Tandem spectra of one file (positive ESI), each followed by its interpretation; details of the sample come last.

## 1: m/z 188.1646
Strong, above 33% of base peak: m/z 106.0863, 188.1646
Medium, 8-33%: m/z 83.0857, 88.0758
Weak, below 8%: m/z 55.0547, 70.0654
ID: C10H22NO2+; most likely C10H21NO2 as [M+H]+. No structure assigned. tR 31 s.
Possible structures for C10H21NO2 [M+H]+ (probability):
Cyclohexyldiethanolamine, OCCN(CCO)C1CCCCC1 (0.39)
other (0.61)
Annotated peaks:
70.0654 = C4H8N+
83.0857 = C6H11+
88.0758 = C4H10NO+
106.0863 = C4H12NO2+ (C6H10 lost)
188.1646 = C10H22NO2+ (precursor)

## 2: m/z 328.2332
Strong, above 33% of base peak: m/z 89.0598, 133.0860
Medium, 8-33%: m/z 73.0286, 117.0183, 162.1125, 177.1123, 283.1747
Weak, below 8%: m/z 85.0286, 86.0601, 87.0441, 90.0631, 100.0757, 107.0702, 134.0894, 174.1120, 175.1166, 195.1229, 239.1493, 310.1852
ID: Composition C14H34NO7+; not identified further. tR 33 s.
Annotated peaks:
73.0286 = C3H5O2+
87.0441 = C4H7O2+
89.0598 = C4H9O2+
117.0183 = C4H5O4+
162.1125 = C7H16NO3+
177.1123 = C8H17O4+
283.1747 = C12H27O7+ (C2H7N lost)

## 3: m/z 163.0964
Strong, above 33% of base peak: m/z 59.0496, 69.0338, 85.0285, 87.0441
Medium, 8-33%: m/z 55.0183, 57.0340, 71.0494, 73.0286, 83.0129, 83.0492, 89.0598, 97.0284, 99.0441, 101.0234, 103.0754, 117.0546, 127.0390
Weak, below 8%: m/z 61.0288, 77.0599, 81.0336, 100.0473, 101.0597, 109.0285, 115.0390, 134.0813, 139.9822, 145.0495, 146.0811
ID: C7H15O4+; most likely C7H14O4 as [M+H]+. No structure assigned. tR 34 s.
Possible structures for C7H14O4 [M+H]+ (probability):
CC(O)CC(=O)OCCCO (in silico) (0.09)
[(2S)-2-hydroxypropyl] (3R)-3-hydroxybutanoate, CC(O)COC(=O)CC(C)O (0.08)
other (0.83)
Annotated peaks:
55.0183 = C3H3O+
57.0340 = C3H5O+
59.0496 = C3H7O+
61.0288 = C2H5O2+
69.0338 = C4H5O+ (C3H10O3 lost)
71.0494 = C4H7O+ (C3H8O3 lost)
73.0286 = C3H5O2+ (C4H10O2 lost)
77.0599 = C3H9O2+ (C4H6O2 lost)
81.0336 = C5H5O+ (C2H10O3 lost)
83.0129 = C4H3O2+ (C3H12O2 lost)
83.0492 = C5H7O+ (C2H8O3 lost)
85.0285 = C4H5O2+ (C3H10O2 lost)
87.0441 = C4H7O2+ (C3H8O2 lost)
89.0598 = C4H9O2+ (C3H6O2 lost)
97.0284 = C5H5O2+ (C2H10O2 lost)
99.0441 = C5H7O2+ (C2H8O2 lost)
101.0234 = C4H5O3+ (C3H10O lost)
101.0597 = C5H9O2+ (C2H6O2 lost)
103.0754 = C5H11O2+ (C2H4O2 lost)
115.0390 = C5H7O3+ (C2H8O lost)
117.0546 = C5H9O3+ (C2H6O lost)

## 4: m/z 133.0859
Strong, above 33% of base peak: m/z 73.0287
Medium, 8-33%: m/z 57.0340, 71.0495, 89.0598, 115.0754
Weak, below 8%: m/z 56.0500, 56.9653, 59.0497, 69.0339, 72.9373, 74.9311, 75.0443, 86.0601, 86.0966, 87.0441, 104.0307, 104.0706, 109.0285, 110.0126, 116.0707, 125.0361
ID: Composition C6H13O3+; not identified further. Possibly formed in the source. tR 37 s.
Annotated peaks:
57.0340 = C3H5O+ (C3H8O2 lost)
69.0339 = C4H5O+ (C2H8O2 lost)
71.0495 = C4H7O+ (C2H6O2 lost)
73.0287 = C3H5O2+ (C3H8O lost)
89.0598 = C4H9O2+ (C2H4O lost)
115.0754 = C6H11O2+ (H2O lost)

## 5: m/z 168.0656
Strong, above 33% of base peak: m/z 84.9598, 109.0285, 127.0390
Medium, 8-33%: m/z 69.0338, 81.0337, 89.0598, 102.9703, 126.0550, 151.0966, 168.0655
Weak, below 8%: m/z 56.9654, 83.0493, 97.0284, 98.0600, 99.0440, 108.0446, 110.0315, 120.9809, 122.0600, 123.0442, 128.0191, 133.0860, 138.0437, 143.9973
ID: Composition C8H10NO3+; not identified further. tR 38 s.
Annotated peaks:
69.0338 = C4H5O+ (C4H5NO2 lost)
81.0337 = C5H5O+ (C3H5NO2 lost)
98.0600 = C5H8NO+ (C3H2O2 lost)
109.0285 = C6H5O2+ (C2H5NO lost)
126.0550 = C6H8NO2+ (C2H2O lost)
127.0390 = C6H7O3+ (C2H3N lost)
168.0655 = C8H10NO3+ (precursor)

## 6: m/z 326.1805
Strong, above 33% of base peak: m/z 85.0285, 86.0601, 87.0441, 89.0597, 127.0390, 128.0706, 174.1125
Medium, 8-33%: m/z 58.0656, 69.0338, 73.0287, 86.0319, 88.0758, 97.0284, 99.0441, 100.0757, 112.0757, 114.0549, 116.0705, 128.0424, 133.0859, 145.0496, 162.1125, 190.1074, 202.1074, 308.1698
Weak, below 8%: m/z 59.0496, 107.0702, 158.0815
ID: Tentative composition C13H28NO8+. tR 39 s.
Annotated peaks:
58.0656 = C3H8N+
59.0496 = C3H7O+
69.0338 = C4H5O+
73.0287 = C3H5O2+
85.0285 = C4H5O2+
86.0601 = C4H8NO+
87.0441 = C4H7O2+
88.0758 = C4H10NO+
89.0597 = C4H9O2+
97.0284 = C5H5O2+
99.0441 = C5H7O2+
100.0757 = C5H10NO+
107.0702 = C4H11O3+
112.0757 = C6H10NO+
114.0549 = C5H8NO2+
116.0705 = C5H10NO2+
127.0390 = C6H7O3+
128.0706 = C6H10NO2+
145.0496 = C6H9O4+
158.0815 = C7H12NO3+
162.1125 = C7H16NO3+
174.1125 = C8H16NO3+
190.1074 = C8H16NO4+
308.1698 = C13H26NO7+ (H2O lost)

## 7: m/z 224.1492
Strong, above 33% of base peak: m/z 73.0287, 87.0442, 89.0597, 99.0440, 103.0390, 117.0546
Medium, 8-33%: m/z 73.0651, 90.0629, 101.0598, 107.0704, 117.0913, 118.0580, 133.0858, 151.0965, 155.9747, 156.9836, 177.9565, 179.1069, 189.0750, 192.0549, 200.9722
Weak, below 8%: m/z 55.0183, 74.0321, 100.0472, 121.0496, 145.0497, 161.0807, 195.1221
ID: C9H22NO5+; most likely C9H18O5 as [M+NH4]+. No structure assigned. tR 39 s.
Annotated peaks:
55.0183 = C3H3O+
73.0287 = C3H5O2+
73.0651 = C4H9O+
87.0442 = C4H7O2+
89.0597 = C4H9O2+
99.0440 = C5H7O2+
101.0598 = C5H9O2+
103.0390 = C4H7O3+
107.0704 = C4H11O3+
117.0546 = C5H9O3+
117.0913 = C6H13O2+
121.0496 = C4H9O4+
151.0965 = C6H15O4+ (C3H7NO lost)
161.0807 = C7H13O4+ (C2H9NO lost)
195.1221 = C8H19O5+ (CH3N lost)

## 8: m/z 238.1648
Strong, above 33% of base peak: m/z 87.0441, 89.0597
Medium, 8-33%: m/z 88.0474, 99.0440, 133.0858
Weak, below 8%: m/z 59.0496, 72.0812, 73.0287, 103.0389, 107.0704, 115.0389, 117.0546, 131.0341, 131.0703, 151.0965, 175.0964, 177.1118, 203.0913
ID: Composition C10H24NO5+; not identified further. tR 39 s.
Possible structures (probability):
15-Crown-5, C1COCCOCCOCCOCCO1 as [M+NH4]+ (0.18)
2-[2-[2-(2-ethenoxyethoxy)ethoxy]ethoxy]ethanol, C=COCCOCCOCCOCCO as [M+NH4]+ (0.17)
2-[2-[2-[2-(2-aminoethoxy)ethoxy]ethoxy]ethoxy]ethanol, NCCOCCOCCOCCOCCO as [M+H]+ (0.10)
other (0.55)
Annotated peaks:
73.0287 = C3H5O2+
87.0441 = C4H7O2+
89.0597 = C4H9O2+
99.0440 = C5H7O2+
107.0704 = C4H11O3+
117.0546 = C5H9O3+
175.0964 = C8H15O4+ (C2H9NO lost)

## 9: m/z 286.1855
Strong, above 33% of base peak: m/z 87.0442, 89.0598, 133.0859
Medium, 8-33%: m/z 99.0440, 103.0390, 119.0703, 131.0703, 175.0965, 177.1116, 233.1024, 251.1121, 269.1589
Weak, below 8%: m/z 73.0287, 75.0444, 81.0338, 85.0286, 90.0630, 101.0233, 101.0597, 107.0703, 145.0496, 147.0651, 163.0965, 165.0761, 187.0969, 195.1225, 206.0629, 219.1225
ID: C11H28NO7+; most likely C11H24O7 as [M+NH4]+. No structure assigned. tR 41 s.
Annotated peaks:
81.0338 = C5H5O+
87.0442 = C4H7O2+
89.0598 = C4H9O2+
99.0440 = C5H7O2+
101.0233 = C4H5O3+
101.0597 = C5H9O2+
103.0390 = C4H7O3+
107.0703 = C4H11O3+
119.0703 = C5H11O3+
131.0703 = C6H11O3+
145.0496 = C6H9O4+
147.0651 = C6H11O4+
175.0965 = C8H15O4+
177.1116 = C8H17O4+
187.0969 = C9H15O4+ (C2H13NO3 lost)
219.1225 = C10H19O5+ (CH9NO2 lost)
269.1589 = C11H25O7+ (NH3 lost)

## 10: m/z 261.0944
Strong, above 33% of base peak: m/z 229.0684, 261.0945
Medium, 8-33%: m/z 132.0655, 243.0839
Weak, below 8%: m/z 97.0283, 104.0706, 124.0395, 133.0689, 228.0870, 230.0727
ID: C9H18NaO7+; most likely C9H18O7 as [M+Na]+. No structure assigned. tR 44 s.
Annotated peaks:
229.0684 = C8H14NaO6+ (CH4O lost)
243.0839 = C9H16NaO6+ (H2O lost)
261.0945 = C9H18NaO7+ (precursor)

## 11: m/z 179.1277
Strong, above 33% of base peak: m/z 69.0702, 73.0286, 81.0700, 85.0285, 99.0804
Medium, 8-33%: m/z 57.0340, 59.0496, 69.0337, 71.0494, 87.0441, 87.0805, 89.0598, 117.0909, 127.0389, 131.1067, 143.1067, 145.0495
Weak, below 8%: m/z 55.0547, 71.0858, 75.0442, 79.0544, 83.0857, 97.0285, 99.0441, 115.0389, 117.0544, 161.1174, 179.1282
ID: Ion C8H19O4+; neutral C8H18O4, RDBE 0; structure open. tR 47 s.
Annotated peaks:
55.0547 = C4H7+
57.0340 = C3H5O+
59.0496 = C3H7O+
69.0337 = C4H5O+
69.0702 = C5H9+
71.0494 = C4H7O+
73.0286 = C3H5O2+
75.0442 = C3H7O2+
79.0544 = C6H7+
81.0700 = C6H9+ (C2H10O4 lost)
83.0857 = C6H11+ (C2H8O4 lost)
85.0285 = C4H5O2+ (C4H14O2 lost)
87.0441 = C4H7O2+ (C4H12O2 lost)
87.0805 = C5H11O+ (C3H8O3 lost)
89.0598 = C4H9O2+ (C4H10O2 lost)
99.0804 = C6H11O+ (C2H8O3 lost)
117.0544 = C5H9O3+ (C3H10O lost)
117.0909 = C6H13O2+ (C2H6O2 lost)
131.1067 = C7H15O2+ (CH4O2 lost)
143.1067 = C8H15O2+ (2 H2O lost)
161.1174 = C8H17O3+ (H2O lost)
179.1282 = C8H19O4+ (precursor)

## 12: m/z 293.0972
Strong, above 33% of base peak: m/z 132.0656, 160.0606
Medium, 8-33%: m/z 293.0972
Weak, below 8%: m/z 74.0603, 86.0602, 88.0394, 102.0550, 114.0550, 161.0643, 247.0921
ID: Neutral formula C10H16N2O8 ([M+H]+); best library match EDTA, SMILES O=C(O)CN(CCN(CC(=O)O)CC(=O)O)CC(=O)O. tR 50 s.
Annotated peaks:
74.0603 = C3H8NO+
86.0602 = C4H8NO+
88.0394 = C3H6NO2+
102.0550 = C4H8NO2+
114.0550 = C5H8NO2+
132.0656 = C5H10NO3+
160.0606 = C6H10NO4+ from *CCN(CC(=O)O)CC(=O)O
247.0921 = C9H15N2O6+ (CH2O2 lost)
293.0972 = C10H17N2O8+ (precursor)

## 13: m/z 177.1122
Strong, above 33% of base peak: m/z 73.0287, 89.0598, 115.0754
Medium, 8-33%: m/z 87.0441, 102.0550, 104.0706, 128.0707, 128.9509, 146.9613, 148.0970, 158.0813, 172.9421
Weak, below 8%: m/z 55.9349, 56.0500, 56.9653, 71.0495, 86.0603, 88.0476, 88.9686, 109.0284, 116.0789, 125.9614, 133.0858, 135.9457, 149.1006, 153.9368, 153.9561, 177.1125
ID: Composition C8H17O4+; not identified further. tR 52 s.
Annotated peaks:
71.0495 = C4H7O+
73.0287 = C3H5O2+
87.0441 = C4H7O2+ (C4H10O2 lost)
89.0598 = C4H9O2+ (C4H8O2 lost)
115.0754 = C6H11O2+ (C2H6O2 lost)
177.1125 = C8H17O4+ (precursor)

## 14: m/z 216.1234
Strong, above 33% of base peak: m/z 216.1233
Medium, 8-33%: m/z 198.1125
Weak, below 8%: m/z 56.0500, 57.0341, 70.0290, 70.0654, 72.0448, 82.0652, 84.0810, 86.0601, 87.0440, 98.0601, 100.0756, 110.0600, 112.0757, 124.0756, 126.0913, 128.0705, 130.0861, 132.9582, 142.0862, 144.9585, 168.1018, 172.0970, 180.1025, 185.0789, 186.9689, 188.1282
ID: C10H18NO4+; most likely C10H17NO4 as [M+H]+. No structure assigned. tR 54 s.
Annotated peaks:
56.0500 = C3H6N+
57.0341 = C3H5O+
70.0290 = C3H4NO+
70.0654 = C4H8N+
72.0448 = C3H6NO+
82.0652 = C5H8N+
84.0810 = C5H10N+
86.0601 = C4H8NO+
87.0440 = C4H7O2+
98.0601 = C5H8NO+
100.0756 = C5H10NO+
110.0600 = C6H8NO+
112.0757 = C6H10NO+
124.0756 = C7H10NO+ (C3H8O3 lost)
126.0913 = C7H12NO+ (C3H6O3 lost)
128.0705 = C6H10NO2+ (C4H8O2 lost)
130.0861 = C6H12NO2+ (C4H6O2 lost)
142.0862 = C7H12NO2+ (C3H6O2 lost)
168.1018 = C9H14NO2+ (CH4O2 lost)
172.0970 = C8H14NO3+ (C2H4O lost)
180.1025 = C10H14NO2+ (2 H2O lost)
188.1282 = C9H18NO3+ (CO lost)
198.1125 = C10H16NO3+ (H2O lost)
216.1233 = C10H18NO4+ (precursor)

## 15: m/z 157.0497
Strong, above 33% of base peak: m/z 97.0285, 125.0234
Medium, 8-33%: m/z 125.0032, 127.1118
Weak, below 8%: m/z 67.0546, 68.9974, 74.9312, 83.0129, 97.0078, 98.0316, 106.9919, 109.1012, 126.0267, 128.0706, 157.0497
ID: C7H9O4+; most likely C7H8O4 as [M+H]+. No structure assigned. tR 56 s.
Annotated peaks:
68.9974 = C3HO2+ (C4H8O2 lost)
97.0285 = C5H5O2+ (C2H4O2 lost)
125.0234 = C6H5O3+ (CH4O lost)
157.0497 = C7H9O4+ (precursor)

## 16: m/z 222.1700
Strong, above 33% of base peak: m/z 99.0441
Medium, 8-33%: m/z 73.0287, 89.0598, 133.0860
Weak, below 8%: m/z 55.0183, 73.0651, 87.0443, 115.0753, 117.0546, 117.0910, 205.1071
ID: Composition C10H24NO4+; not identified further. tR 60 s.
Annotated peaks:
55.0183 = C3H3O+
73.0287 = C3H5O2+
89.0598 = C4H9O2+
99.0441 = C5H7O2+
117.0546 = C5H9O3+

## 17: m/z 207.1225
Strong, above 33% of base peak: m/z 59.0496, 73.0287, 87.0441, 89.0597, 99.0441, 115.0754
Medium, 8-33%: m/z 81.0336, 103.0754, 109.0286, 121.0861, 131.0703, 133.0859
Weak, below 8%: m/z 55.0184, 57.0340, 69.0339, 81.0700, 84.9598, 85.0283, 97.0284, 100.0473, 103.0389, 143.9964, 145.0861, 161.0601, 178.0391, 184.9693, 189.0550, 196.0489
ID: C9H19O5+; most likely C9H18O5 as [M+H]+. No structure assigned. tR 60 s.
Possible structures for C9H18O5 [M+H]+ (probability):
methyl 3-[2-(2-methoxyethoxy)ethoxy]propanoate, COCCOCCOCCC(=O)OC (0.12)
other (0.88)
Annotated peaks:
59.0496 = C3H7O+
69.0339 = C4H5O+
73.0287 = C3H5O2+
81.0336 = C5H5O+
81.0700 = C6H9+
87.0441 = C4H7O2+
89.0597 = C4H9O2+
97.0284 = C5H5O2+
99.0441 = C5H7O2+
103.0389 = C4H7O3+
103.0754 = C5H11O2+
109.0286 = C6H5O2+ (C3H14O3 lost)
115.0754 = C6H11O2+ (C3H8O3 lost)
121.0861 = C5H13O3+ (C4H6O2 lost)
131.0703 = C6H11O3+ (C3H8O2 lost)

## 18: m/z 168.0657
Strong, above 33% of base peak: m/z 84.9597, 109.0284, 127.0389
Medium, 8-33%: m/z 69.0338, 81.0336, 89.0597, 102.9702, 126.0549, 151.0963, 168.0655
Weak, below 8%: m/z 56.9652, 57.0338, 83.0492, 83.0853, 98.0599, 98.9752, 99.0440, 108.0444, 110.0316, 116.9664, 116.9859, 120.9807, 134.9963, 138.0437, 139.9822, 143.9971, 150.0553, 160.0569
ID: Composition C8H10NO3+; not identified further. tR 65 s.
Annotated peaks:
69.0338 = C4H5O+ (C4H5NO2 lost)
81.0336 = C5H5O+ (C3H5NO2 lost)
98.0599 = C5H8NO+ (C3H2O2 lost)
109.0284 = C6H5O2+ (C2H5NO lost)
126.0549 = C6H8NO2+ (C2H2O lost)
127.0389 = C6H7O3+ (C2H3N lost)
168.0655 = C8H10NO3+ (precursor)

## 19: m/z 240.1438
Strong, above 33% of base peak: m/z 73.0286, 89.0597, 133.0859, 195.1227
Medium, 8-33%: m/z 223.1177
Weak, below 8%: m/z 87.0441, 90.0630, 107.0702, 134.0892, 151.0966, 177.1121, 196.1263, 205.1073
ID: Composition C9H22NO6+; not identified further. tR 69 s.
Annotated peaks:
73.0286 = C3H5O2+
87.0441 = C4H7O2+
89.0597 = C4H9O2+
107.0702 = C4H11O3+
151.0966 = C6H15O4+ (C3H7NO2 lost)
177.1121 = C8H17O4+ (CH5NO2 lost)
195.1227 = C8H19O5+ (CH3NO lost)
223.1177 = C9H19O6+ (NH3 lost)

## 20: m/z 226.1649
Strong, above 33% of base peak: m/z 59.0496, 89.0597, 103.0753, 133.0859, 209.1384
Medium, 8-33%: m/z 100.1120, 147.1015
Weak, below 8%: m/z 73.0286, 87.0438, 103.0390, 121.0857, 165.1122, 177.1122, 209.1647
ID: Composition C9H24NO5+; not identified further. tR 73 s.
Annotated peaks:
59.0496 = C3H7O+
89.0597 = C4H9O2+
103.0753 = C5H11O2+
147.1015 = C7H15O3+ (C2H9NO2 lost)
209.1384 = C9H21O5+ (NH3 lost)

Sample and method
Source given for the study: environmental samples
Acquired on: Q Exactive
Preparation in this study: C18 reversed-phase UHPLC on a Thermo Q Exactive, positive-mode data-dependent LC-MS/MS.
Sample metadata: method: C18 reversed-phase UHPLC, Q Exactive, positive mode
Study: EMP 500 Metabolomics
